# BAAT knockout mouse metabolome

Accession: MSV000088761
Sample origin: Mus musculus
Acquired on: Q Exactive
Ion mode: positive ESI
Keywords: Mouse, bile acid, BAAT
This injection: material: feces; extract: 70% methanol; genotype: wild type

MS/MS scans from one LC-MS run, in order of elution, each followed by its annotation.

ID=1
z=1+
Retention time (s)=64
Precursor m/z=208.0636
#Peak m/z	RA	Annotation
58.9952	45.17	C2H3S+
76.0215	4.46	C2H6NS+
84.9595	9.23
85.0106	45.12	C4H5S+
86.9899	34.86	C3H3OS+
102.0371	60.60	C4H8NS+
102.9700	2.07
104.0705	38.75	C4H10NO2+
105.0004	20.46	C3H5O2S+
131.0161	11.36	C5H7O2S+ loss of C2H7NO2
148.0425	76.17	C5H10NO2S+ loss of C2H4O2
162.0582	100.00	C6H12NO2S+ loss of CH2O2
208.0637	21.59	C7H14NO4S+ (precursor)
Ion C7H14NO4S+, likely [M+H]+ of C7H13NO4S; structure open. Confidence 0.99.
Ranked candidates for C7H13NO4S [M+H]+: CC(CC(=O)O)NC(CS)C(=O)O (in silico): 21%; COC(=O)C(C)NC(CS)C(=O)O (in silico): 3%; not listed: 76%

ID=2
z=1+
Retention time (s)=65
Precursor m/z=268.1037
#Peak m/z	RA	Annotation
86.0962	3.96
136.0617	100.00	C5H6N5+
137.0458	14.78	C5H5N4O+
268.1039	10.50	C10H14N5O4+ (precursor)
Ion C10H14N5O4+, likely [M+H]+ of C10H13N5O4; structure open. Confidence 0.98.
Ranked candidates for C10H13N5O4 [M+H]+: Adenosine, Nc1ncnc2c1ncn2C1OC(CO)C(O)C1O: 28%; not listed: 72%

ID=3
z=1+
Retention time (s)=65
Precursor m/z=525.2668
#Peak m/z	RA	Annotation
60.0445	7.88	C2H6NO+
70.0651	100.00	C4H8N+
84.0442	4.67	C4H6NO+
98.0599	44.82	C5H8NO+
101.0710	2.48
105.0658	2.75
126.0549	22.57	C6H8NO2+
130.0498	9.05	C5H8NO3+
147.0762	16.77	C5H11N2O3+
157.0971	7.80	C7H13N2O2+
167.1174	6.47	C9H15N2O+
170.0451	3.42
172.8817	2.32
185.0918	4.87	C8H13N2O3+
195.1130	7.92	C10H15N2O2+
199.0714	2.65
203.1025	2.47
217.0822	2.50
234.1083	14.10	C8H16N3O5+
331.1602	13.00	C13H23N4O6+
428.2119	24.16
525.2668	65.48	C23H37N6O8+ (precursor)
Ion C23H37N6O8+, likely [M+H]+ of C23H36N6O8; structure open. Confidence 1.00.
Ranked candidates for C23H36N6O8 [M+H]+: NC(=O)CCC(NC(=O)C(CO)NC(=O)C1CCCN1C(=O)C1CCCN1C(=O)C1CCCN1)C(=O)O (in silico): 22%; not listed: 78%

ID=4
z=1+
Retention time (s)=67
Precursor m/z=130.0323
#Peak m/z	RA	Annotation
56.0497	2.94
57.0700	2.62
58.9952	4.83	C2H3S+ loss of C3H5NO
74.0235	16.65
84.0443	100.00	C4H6NO+ loss of CH2S
84.0807	14.94
85.0104	2.62
85.0645	3.09
86.0060	4.62	C3H4NS+ loss of C2H4O
87.0040	17.41
88.0757	2.52
96.0092	4.82
102.0916	2.07
112.0214	20.83	C5H6NS+ loss of H2O
112.0759	2.32
113.9636	5.40
130.0317	4.62	C5H8NOS+ (precursor)
Ion formula C5H8NOS+; adduct and structure open. Possibly formed in the source. Confidence 0.98.

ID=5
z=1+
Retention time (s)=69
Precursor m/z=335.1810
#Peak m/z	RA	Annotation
62.0464	2.42
70.0162	2.74
86.0963	100.00	C5H12N+
98.0598	21.00	C5H8NO+
116.0705	4.35	C5H10NO2+
132.1018	67.38	C6H14NO2+
144.0654	68.02	C6H10NO3+
158.0811	4.15	C7H12NO3+
186.0764	5.61	C8H12NO4+
204.0864	18.58	C8H14NO5+
Ion formula C14H27N2O7+; adduct and structure open. This ion alone may not settle the call. Confidence 0.91.

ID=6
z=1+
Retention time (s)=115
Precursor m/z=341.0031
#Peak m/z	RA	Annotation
53.0388	7.41	C4H5+
67.0179	7.79	C4H3O+
69.0335	4.14	C4H5O+
71.0495	6.64	C4H7O+
81.0334	48.29	C5H5O+
91.0685	6.12
98.9842	99.41	H4O4P+
99.0439	14.90	C5H7O2+
109.0284	100.00	C6H5O2+
116.9949	4.71
127.0390	90.72	C6H7O3+
153.8358	4.78
169.9051	4.51
207.0053	39.36
225.0160	15.37
243.0264	20.54	C6H12O8P+ loss of H3PO4
304.9825	11.15	C6H11O10P2+ loss of 2 H2O
322.9921	40.11	C6H13O11P2+ loss of H2O
Ion C6H15O12P2+, likely [M+H]+ of C6H14O12P2; structure open. Class: Organooxygen compounds. Confidence 1.00.
Ranked candidates for C6H14O12P2 [M+H]+: 1,6-di-O-phosphono-fructose, O=C(COP(=O)(O)O)C(O)C(O)C(O)COP(=O)(O)O: 16%; Fosfructose, O=P(O)(O)OCC1OC(O)(COP(=O)(O)O)C(O)C1O: 14%; 1D-Myo-inositol 1,3-bisphosphate, O=P(O)(O)OC1C(O)C(O)C(O)C(OP(=O)(O)O)C1O: 9%; Glucose-1,6-diphosphate, O=P(O)(O)OCC1OC(OP(=O)(O)O)C(O)C(O)C1O: 7%; O=P(O)(O)OCC1OC(O)C(OP(=O)(O)O)C(O)C1O (in silico): 4%; not listed: 50%

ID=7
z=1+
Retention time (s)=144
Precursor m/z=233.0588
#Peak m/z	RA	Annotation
57.0338	7.74	C3H5O+
60.0809	8.38	C3H10N+
74.0600	39.84	C3H8NO+
76.0391	10.91	C2H6NO2+
81.0572	8.60
84.0443	70.12	C4H6NO+
85.0283	100.00	C4H5O2+
86.0057	10.03	C3H4NS+
86.0314	14.39
86.0963	11.19	C5H12N+
102.0374	8.26	C4H8NS+
112.0216	20.28	C5H6NS+
114.0372	40.43	C5H8NS+
130.0322	64.75	C5H8NOS+
140.0162	7.59	C6H6NOS+ loss of C2H7NO3
150.1572	6.81
169.0608	33.62	C7H9N2O3+ loss of CH4OS
182.1768	5.85
215.0486	19.78	C8H11N2O3S+ loss of H2O
216.9330	6.69
233.0585	35.38	C8H13N2O4S+ (precursor)
Ion formula probably C8H13N2O4S+. Confidence 0.78.

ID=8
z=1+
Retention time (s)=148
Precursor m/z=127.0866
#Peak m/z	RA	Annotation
55.0545	3.37	C4H7+ loss of C2H4N2O
56.0497	16.77	C3H6N+ loss of C3H5NO
57.0702	4.43
67.0543	8.32	C5H7+ loss of CH4N2O
71.0495	4.26
72.0443	3.76	C3H6NO+ loss of C3H5N
81.0697	20.75
82.0650	16.21	C5H8N+ loss of CH3NO
84.0807	100.00	C5H10N+ loss of HNCO
85.0647	5.54
85.0763	5.38
99.0555	4.57	C4H7N2O+ loss of C2H4
99.0919	8.94	C5H11N2+ loss of CO
109.0283	14.58
109.0479	8.46
109.0651	7.46
111.0807	4.17
127.0864	79.52	C6H11N2O+ (precursor)
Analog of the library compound (C=CC(=O)NC(=O)C1CCCCN1); mass difference -56.0262, -C3H4O. (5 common, 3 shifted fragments) Formula C6H10N2O, [M+H]+. Treat the relationship as a lead only.
